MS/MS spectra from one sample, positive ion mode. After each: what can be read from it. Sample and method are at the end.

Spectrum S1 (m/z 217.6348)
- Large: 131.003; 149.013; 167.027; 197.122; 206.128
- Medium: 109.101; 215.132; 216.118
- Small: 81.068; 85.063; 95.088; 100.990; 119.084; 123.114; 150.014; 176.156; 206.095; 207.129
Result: Unknown. tR 9.2 min.

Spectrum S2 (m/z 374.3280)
- Large: 265.255 [C18H33O+]; 339.221; 339.293 [C21H39O3+ (H2O + NH3 lost)]; 357.304 [C21H41O4+ (NH3 lost)]
- Medium: 95.086 [C7H11+]; 97.102 [C7H13+]; 121.104; 247.244 [C18H31+]; 266.260; 283.260; 321.207; 340.234; 340.292; 357.233; 358.304; 372.300
- Small: 149.132 [C11H17+]; 207.133
Result: [M+NH4]+ of MG 18:1, C21H40O4. Confidence 0.91. tR 10.0 min.

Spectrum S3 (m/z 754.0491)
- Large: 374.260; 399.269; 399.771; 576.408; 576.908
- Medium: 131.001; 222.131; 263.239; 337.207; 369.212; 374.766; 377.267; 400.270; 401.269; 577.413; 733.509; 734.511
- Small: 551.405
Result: No annotation. tR 9.3 min.

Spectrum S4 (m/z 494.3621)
- Large: 322.349 [C22H44N+]; 494.362 [C25H53NO6P+ precursor]
- Medium: 323.349; 340.358 [C22H46NO+]
- Small: 155.012; 322.300; 341.353; 363.174; 420.325 [C22H47NO4P+ (C3H6O2 lost)]; 451.314; 475.305; 476.352 [C25H51NO5P+ (H2O lost)]
Result: [M+H]+ of C25H52NO6P. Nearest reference: LPE O-20:1; the fit is partial. Compound class: ether lysophosphatidylethanolamine. tR 9.6 min.

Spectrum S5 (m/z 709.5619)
- Large: 263.239 [C18H31O+]; 337.275 [C21H37O3+]
- Medium: 245.229 [C18H29+]; 264.243; 355.284 [C21H39O4+]; 356.292
- Small: 95.086 [C7H11+]; 149.134 [C11H17+]; 151.150 [C11H19+]; 161.137; 163.151; 165.164 [C12H21+]; 175.151 [C13H19+]; 338.280; 374.256
Result: Composition C42H77O8+; not identified further. Confidence 1.00. tR 9.3 min.

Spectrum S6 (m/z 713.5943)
- Large: 265.255 [C18H33O+]; 339.292 [C21H39O3+]; 357.303 [C21H41O4+]
- Medium: 247.245 [C18H31+]; 266.258; 358.305
- Small: 97.101 [C7H13+]; 121.101 [C9H13+]; 135.118 [C10H15+]; 149.135 [C11H17+]; 165.166 [C12H21+]; 248.246; 283.265 [C18H35O2+]; 340.296
Result: Composition C42H81O8+; not identified further. Confidence 0.99. tR 9.8 min.

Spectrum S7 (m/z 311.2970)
- Large: 247.244 [C18H31+ (C2H8O2 lost)]; 265.254 [C18H33O+ (C2H6O lost)]; 311.297 [C20H39O2+ precursor]
- Medium: 97.102 [C7H13+]; 109.102 [C8H13+]; 111.116 [C8H15+]; 121.102 [C9H13+]; 135.117 [C10H15+]; 149.133 [C11H17+]; 266.262; 270.281
- Small: 81.070 [C6H9+]; 93.070 [C7H9+]; 95.086 [C7H11+]; 107.087 [C8H11+]; 139.113 [C9H15O+]; 163.149 [C12H19+]; 248.244
Result: [M+H]+ of C20H38O2. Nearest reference: FA 18:1 ethyl ester; the fit is partial. The chain is known only by its carbons and double bonds. tR 10.4 min.

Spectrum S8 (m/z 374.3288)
- Large: 265.255 [C18H33O+]; 339.291 [C21H39O3+ (H2O + NH3 lost)]; 357.301 [C21H41O4+ (NH3 lost)]
- Medium: 81.068 [C6H9+]; 83.086 [C6H11+]; 112.029; 121.102 [C9H13+]; 135.119 [C10H15+]; 149.014; 247.246 [C18H31+]; 266.257; 283.266 [C18H35O2+ (C3H9NO2 lost)]; 339.223; 340.295; 357.231; 358.307
- Small: 131.000; 244.151
Result: [M+NH4]+ of MG 18:1, C21H40O4. Confidence 0.90. tR 9.7 min.

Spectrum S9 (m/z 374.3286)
- Large: 265.254 [C18H33O+]; 339.290 [C21H39O3+ (H2O + NH3 lost)]; 357.303 [C21H41O4+ (NH3 lost)]
- Medium: 121.102 [C9H13+]; 135.118 [C10H15+]; 247.244 [C18H31+]; 266.258; 283.264 [C18H35O2+ (C3H9NO2 lost)]; 339.228; 340.294; 358.304
- Small: 81.070 [C6H9+]; 83.085 [C6H11+]; 95.085 [C7H11+]; 97.101 [C7H13+]; 109.100 [C8H13+]; 149.135 [C11H17+]; 359.311
Result: [M+NH4]+ of MG 18:1, C21H40O4. Confidence 0.93. tR 9.8 min.

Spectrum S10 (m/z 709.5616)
- Large: 263.239 [C18H31O+]; 337.275 [C21H37O3+]
- Medium: 245.229 [C18H29+]; 264.243; 338.282; 355.286 [C21H39O4+]
- Small: 121.101 [C9H13+]; 133.104; 137.132 [C10H17+]; 147.120; 149.133 [C11H17+]; 151.152; 161.135; 165.163 [C12H21+]; 246.228; 355.750; 356.287; 709.561 [C42H77O8+ precursor]
Result: Composition C42H77O8+; not identified further. Confidence 1.00. tR 9.3 min.

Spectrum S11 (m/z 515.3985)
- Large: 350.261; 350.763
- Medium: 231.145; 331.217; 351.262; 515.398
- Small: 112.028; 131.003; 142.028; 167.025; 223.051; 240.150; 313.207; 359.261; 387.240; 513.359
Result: No confident match or formula. tR 9.6 min.

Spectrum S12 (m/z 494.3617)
- Large: 322.349 [C22H44N+]; 494.362 [C25H53NO6P+ precursor]
- Medium: 323.352; 340.359 [C22H46NO+]
- Small: 155.013; 341.365; 420.327 [C22H47NO4P+ (C3H6O2 lost)]; 476.347 [C25H51NO5P+ (H2O lost)]
Result: Level 3: C25H52NO6P | [M+H]+ | LPE O-20:1 or isomer. Double-bond position and branching are not determined. Compound class: ether lysophosphatidylethanolamine. tR 9.6 min.

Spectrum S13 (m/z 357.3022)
- Large: 265.255 [C18H33O+ (C3H8O3 lost)]; 339.292 [C21H39O3+ (H2O lost)]
- Medium: 95.085 [C7H11+]; 121.102 [C9H13+]; 135.117 [C10H15+]; 247.245 [C18H31+]; 266.256; 283.263 [C18H35O2+ (C3H6O2 lost)]; 340.293; 357.300 [C21H41O4+ precursor]
- Small: 81.070 [C6H9+]; 83.085 [C6H11+]; 97.102 [C7H13+]; 109.104; 127.113; 149.131 [C11H17+]; 165.166 [C12H21+]; 248.247
Result: C21H40O4, seen as [M+H]+: MG 18:1. Double-bond position and branching are not determined. Co-elutes with S8, which gives this ion as a fragment: possibly formed in the source. tR 9.7 min.

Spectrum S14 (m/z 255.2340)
- Large: 83.085 [C6H11+]; 149.133; 219.214 [C16H27+ (2 H2O lost)]; 237.225 [C16H29O+ (H2O lost)]; 255.235 [C16H31O2+ precursor]
- Medium: 85.102 [C6H13+]; 97.068; 97.101 [C7H13+]; 98.069; 121.099; 125.097 [C8H13O+]; 139.115; 143.107 [C8H15O2+]; 153.129 [C10H17O+]; 167.146; 177.167; 220.213; 238.227
Result: Composition C16H31O2+; not identified further. Confidence 0.99. tR 9.5 min.

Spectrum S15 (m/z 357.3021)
- Large: 265.255 [C18H33O+ (C3H8O3 lost)]; 339.292 [C21H39O3+ (H2O lost)]
- Medium: 121.102 [C9H13+]; 135.118 [C10H15+]; 247.244 [C18H31+]; 266.258; 283.266 [C18H35O2+ (C3H6O2 lost)]; 340.295; 357.302 [C21H41O4+ precursor]
- Small: 81.069 [C6H9+]; 83.085 [C6H11+]; 95.086 [C7H11+]; 97.101 [C7H13+]; 109.102 [C8H13+]; 149.135 [C11H17+]; 248.248
Result: [M+H]+ of MG 18:1, C21H40O4; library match, given at the level the spectrum supports. May be an in-source fragment of S9. tR 9.8 min.

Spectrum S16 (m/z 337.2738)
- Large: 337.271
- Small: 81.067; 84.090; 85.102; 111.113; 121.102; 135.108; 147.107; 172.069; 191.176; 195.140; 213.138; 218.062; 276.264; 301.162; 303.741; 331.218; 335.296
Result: Unknown. tR 10.3 min.

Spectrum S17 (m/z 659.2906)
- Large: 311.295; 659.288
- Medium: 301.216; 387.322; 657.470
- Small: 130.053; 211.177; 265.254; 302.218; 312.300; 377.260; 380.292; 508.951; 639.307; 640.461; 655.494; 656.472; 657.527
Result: No confident match or formula. tR 10.4 min.

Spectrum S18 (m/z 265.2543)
- Large: 265.256 [C18H33O+ precursor]
- Medium: 247.244 [C18H31+ (H2O lost)]
- Small: 81.070 [C6H9+]; 83.087 [C6H11+]; 94.074; 95.081; 97.100 [C7H13+]; 106.063; 109.102 [C8H13+]; 111.080 [C7H11O+]; 111.113; 121.102 [C9H13+]; 123.120; 135.115; 149.132 [C11H17+]; 151.152; 244.155; 248.256
Result: Composition C18H33O+; not identified further. Possibly formed in the source. Confidence 1.00. tR 9.8 min.

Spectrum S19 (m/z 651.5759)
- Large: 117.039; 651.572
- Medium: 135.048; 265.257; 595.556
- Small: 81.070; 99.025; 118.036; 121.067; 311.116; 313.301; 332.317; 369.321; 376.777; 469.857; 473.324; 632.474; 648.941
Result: Unassigned. tR 10.0 min.

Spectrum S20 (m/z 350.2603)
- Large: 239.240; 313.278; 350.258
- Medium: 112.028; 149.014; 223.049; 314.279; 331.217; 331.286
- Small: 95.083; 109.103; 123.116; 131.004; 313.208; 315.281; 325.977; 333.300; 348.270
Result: No confident match or formula. tR 9.6 min.

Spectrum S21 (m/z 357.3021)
- Large: 265.254 [C18H33O+ (C3H8O3 lost)]; 339.291 [C21H39O3+ (H2O lost)]
- Medium: 121.101 [C9H13+]; 135.118 [C10H15+]; 247.245 [C18H31+]; 266.260; 340.294; 357.302 [C21H41O4+ precursor]
- Small: 81.069 [C6H9+]; 83.086 [C6H11+]; 95.085 [C7H11+]; 97.102 [C7H13+]; 123.116 [C9H15+]; 149.133 [C11H17+]; 163.149 [C12H19+]; 165.166 [C12H21+]; 248.248; 283.262 [C18H35O2+ (C3H6O2 lost)]
Result: Lipid MG 18:1 (C21H40O4, [M+H]+), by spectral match. Double-bond position and branching are not determined. Class: monoacylglycerol. tR 9.7 min.

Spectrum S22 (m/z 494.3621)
- Large: 494.363 [C25H53NO6P+ precursor]
- Medium: 322.350 [C22H44N+]; 340.361 [C22H46NO+]
- Small: 83.085; 84.082; 142.027; 155.011 [C3H8O5P+]; 173.022; 198.055; 323.354; 341.361; 420.321 [C22H47NO4P+ (C3H6O2 lost)]; 453.334; 476.350 [C25H51NO5P+ (H2O lost)]; 478.369
Result: [M+H]+ of C25H52NO6P. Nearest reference: LPE O-20:1; the fit is partial. Double-bond position and branching are not determined. tR 9.6 min.

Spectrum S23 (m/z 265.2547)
- Large: 265.254 [C18H33O+ precursor]
- Medium: 121.103 [C9H13+]; 135.120; 247.243 [C18H31+ (H2O lost)]
- Small: 79.054 [C6H7+]; 81.069 [C6H9+]; 83.086 [C6H11+]; 95.085 [C7H11+]; 97.103 [C7H13+]; 107.087 [C8H11+]; 109.102 [C8H13+]; 110.103; 111.118 [C8H15+]; 123.116 [C9H15+]; 136.121; 149.134 [C11H17+]; 163.149 [C12H19+]; 191.186
Result: Composition C18H33O+; not identified further. Likely class: Fatty Acyls. Possibly formed in the source. Confidence 1.00. tR 9.8 min.

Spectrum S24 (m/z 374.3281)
- Large: 265.255 [C18H33O+]; 339.292 [C21H39O3+ (H2O + NH3 lost)]; 357.302 [C21H41O4+ (NH3 lost)]
- Medium: 121.102 [C9H13+]; 135.117 [C10H15+]; 149.133 [C11H17+]; 247.245 [C18H31+]; 266.256; 339.222; 357.231; 358.305
- Small: 83.085 [C6H11+]; 112.029; 123.119 [C9H15+]; 223.050; 248.245; 283.263 [C18H35O2+ (C3H9NO2 lost)]; 340.292
Result: [M+NH4]+ of MG 18:1, C21H40O4. Confidence 0.91. tR 9.8 min.

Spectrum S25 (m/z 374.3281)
- Large: 265.255 [C18H33O+]; 339.291 [C21H39O3+ (H2O + NH3 lost)]; 357.302 [C21H41O4+ (NH3 lost)]
- Medium: 121.102 [C9H13+]; 135.119 [C10H15+]; 247.243 [C18H31+]; 266.259; 283.266 [C18H35O2+ (C3H9NO2 lost)]; 339.221; 340.293; 358.308
- Small: 83.084 [C6H11+]; 95.085 [C7H11+]; 97.102 [C7H13+]; 107.088; 109.101 [C8H13+]; 149.135; 357.232
Result: [M+NH4]+ of MG 18:1, C21H40O4. Confidence 0.93. tR 9.8 min.

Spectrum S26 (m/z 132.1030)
- Large: 86.096 [C5H12N+ (CH2O2 lost)]; 132.103 [C6H14NO2+ precursor]
- Small: 116.072 [C5H10NO2+ (CH4 lost)]
Result: C6H14NO2+; most likely C6H13NO2 as [M+H]+. No structure assigned. Likely class: Carboxylic acids and derivatives. Confidence 0.99. tR 9.7 min.
Possible structures for C6H13NO2 [M+H]+ (probability): 2-(propylamino)propanoic acid, CCCNC(C)C(=O)O, p=0.07; Leucine, CC(C)CC(N)C(=O)O, p=0.07; not listed, p=0.86

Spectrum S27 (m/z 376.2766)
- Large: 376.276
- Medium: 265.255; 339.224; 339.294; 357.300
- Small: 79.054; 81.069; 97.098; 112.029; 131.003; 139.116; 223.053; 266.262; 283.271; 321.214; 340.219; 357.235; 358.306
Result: Unassigned. tR 10.1 min.

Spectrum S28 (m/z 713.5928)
- Large: 265.255 [C18H33O+]; 339.292 [C21H39O3+]; 357.302 [C21H41O4+]
- Medium: 247.245 [C18H31+]; 266.257; 283.264 [C18H35O2+]; 340.295; 358.306
- Small: 121.102 [C9H13+]; 135.118 [C10H15+]; 248.246
Result: Composition C42H81O8+; not identified further. Likely class: Glycerolipids. Confidence 0.99. tR 9.9 min.

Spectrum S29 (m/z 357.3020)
- Large: 265.255 [C18H33O+ (C3H8O3 lost)]; 339.292 [C21H39O3+ (H2O lost)]
- Medium: 83.086 [C6H11+]; 95.086 [C7H11+]; 121.103 [C9H13+]; 135.118 [C10H15+]; 247.244 [C18H31+]; 266.258; 340.295; 357.302 [C21H41O4+ precursor]
- Small: 81.070 [C6H9+]; 97.101 [C7H13+]; 107.086 [C8H11+]; 109.102 [C8H13+]; 149.134 [C11H17+]; 165.164 [C12H21+]; 248.247; 283.265 [C18H35O2+ (C3H6O2 lost)]
Result: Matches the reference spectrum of MG 18:1: C21H40O4, ion [M+H]+. Class: monoacylglycerol. Possibly an in-source product of S24. tR 9.8 min.

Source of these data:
Sample origin: Mus musculus
Acquired on: maXis
Preparation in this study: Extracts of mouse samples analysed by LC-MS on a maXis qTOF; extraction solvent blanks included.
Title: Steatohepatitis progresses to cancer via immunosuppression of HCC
